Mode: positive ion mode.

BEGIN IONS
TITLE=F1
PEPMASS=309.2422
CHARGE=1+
79.0550 265 C6H7+
81.0705 535 C6H9+
83.0861 199 C6H11+
85.0655 288 C5H9O+
89.0426 123
91.0548 221 C7H7+
93.0704 439 C7H9+
95.0496 116 C6H7O+
95.0861 663 C7H11+
97.1017 175 C7H13+
99.0810 302 C6H11O+
105.0703 227 C8H9+
107.0859 443 C8H11+
109.1016 999 C8H13+
119.0858 324 C9H11+
121.1014 430
123.1171 355 C9H15+
127.1121 116 C8H15O+
131.0859 143
133.1012 346
135.1170 351 C10H15+
137.1327 201 C10H17+
145.1011 152
147.1168 181 C11H15+
149.1326 348 C11H17+
151.1120 251 C10H15O+
151.1482 188
159.1171 124 C12H15+
161.1327 219 C12H17+
163.1116 135 C11H15O+
163.1481 132 C12H19+
179.1431 205 C12H19O+
241.1954 117
259.2061 139
277.1556 110
277.2161 818 C18H29O2+ loss of CH4O
END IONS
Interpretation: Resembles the [M+H]+ spectrum of FA 18:3;O (m/z 295.2268); the precursor differs by +CH2. Formula C19H32O3, [M+H]+. The formula is firmer than the structure. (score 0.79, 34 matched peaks). Observed at 652 s.

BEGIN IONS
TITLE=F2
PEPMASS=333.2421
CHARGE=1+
79.0548 146 C6H7+
81.0705 318 C6H9+
83.0862 119 C6H11+
85.1018 128
89.0603 284
91.0547 179 C7H7+
93.0704 196 C7H9+
95.0860 220 C7H11+
97.0654 98
105.0702 217 C8H9+
107.0859 190 C8H11+
109.0652 142 C7H9O+
109.1016 202 C8H13+
119.0858 180 C9H11+
121.1014 197
123.0806 100
131.0858 207
133.1013 238
135.0803 120
135.1169 135
145.1012 216
147.1171 131 C11H15+
149.0962 151 C10H13O+
151.0970 141
151.1112 116
157.1014 138 C12H13+
159.1169 190 C12H15+
163.1119 176
171.1171 152 C13H15+
173.1325 169 C13H17+
175.1120 116 C12H15O+
189.1278 110 C13H17O+
199.1485 122 C15H19+
273.2219 180 C19H29O+ loss of C2H4O2
283.2060 152 C20H27O+ loss of CH6O2
301.2162 999 C20H29O2+ loss of CH4O
END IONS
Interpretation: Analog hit: Prostaglandin A1 | CCCCCC(O)C=CC1C=CC(=O)C1CCCCCCC(=O)O | [M+H-H2O]+ | delta +14.0157 | +CH2. That gives C21H33O3+. Treat the relationship as a lead only. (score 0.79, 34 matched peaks). Observed at 653 s.

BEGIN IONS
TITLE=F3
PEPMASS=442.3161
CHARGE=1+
85.1018 77 C6H13+
87.0446 66 C4H7O2+
93.0705 26
117.0549 999 C5H9O3+
121.0651 119 C8H9O+
135.0806 46
147.0806 24
161.0811 27
161.0962 21
165.0911 130 C10H13O2+
221.1171 35
247.2057 41 C17H27O+
291.2319 58 C19H31O2+
299.1490 145 C15H23O6+
442.3169 24 C24H44NO6+ precursor
END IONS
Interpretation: Ion formula C24H44NO6+; adduct and structure open. Confidence 1.00. Observed at 653 s.

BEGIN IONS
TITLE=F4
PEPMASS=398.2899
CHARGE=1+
85.1018 109 C6H13+
105.0703 31
117.0549 999 C5H9O3+
121.0651 76 C8H9O+
121.1014 23
133.0650 65 C9H9O+
135.0806 38
149.0599 25
149.0962 124 C10H13O+
165.0912 30
177.0911 122 C11H13O2+
255.1228 330 C13H19O5+
261.1854 20
END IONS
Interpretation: Ion formula C22H40NO5+; adduct and structure open. Likely class: Phenol ethers. Confidence 1.00. Observed at 654 s.

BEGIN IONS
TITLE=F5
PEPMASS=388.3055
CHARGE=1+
79.0549 32
81.0705 99 C6H9+
83.0497 95 C5H7O+
83.0862 41 C6H11+
89.0603 120
93.0705 57 C7H9+
95.0861 137 C7H11+
97.0653 33
105.0703 36
107.0859 63 C8H11+
109.0651 90 C7H9O+
109.1016 95 C8H13+
111.0809 33
119.0860 40 C9H11+
121.1015 83
123.0807 32
123.1173 49 C9H15+
133.0862 79
133.1013 36
135.1171 57 C10H15+
137.0599 56 C8H9O2+
139.0754 111 C8H11O2+
145.1013 32
147.1172 47 C11H15+
149.1327 33
159.1173 39
173.1326 34
243.2110 29
251.2369 175 C17H31O+
261.2217 69 C18H29O+
279.2322 256 C18H31O2+
289.2164 132 C19H29O2+ loss of C2H13NO3
307.2268 999 C19H31O3+ loss of C2H11NO2
325.2375 382 C19H33O4+ loss of C2H9NO
339.2538 75 C20H35O4+ loss of CH7NO
371.2267 35
END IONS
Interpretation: Ion formula C21H42NO5+; adduct and structure open. Confidence 1.00. Observed at 655 s.

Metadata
Source given for the study: environmental samples
Instrument: Q Exactive
Preparation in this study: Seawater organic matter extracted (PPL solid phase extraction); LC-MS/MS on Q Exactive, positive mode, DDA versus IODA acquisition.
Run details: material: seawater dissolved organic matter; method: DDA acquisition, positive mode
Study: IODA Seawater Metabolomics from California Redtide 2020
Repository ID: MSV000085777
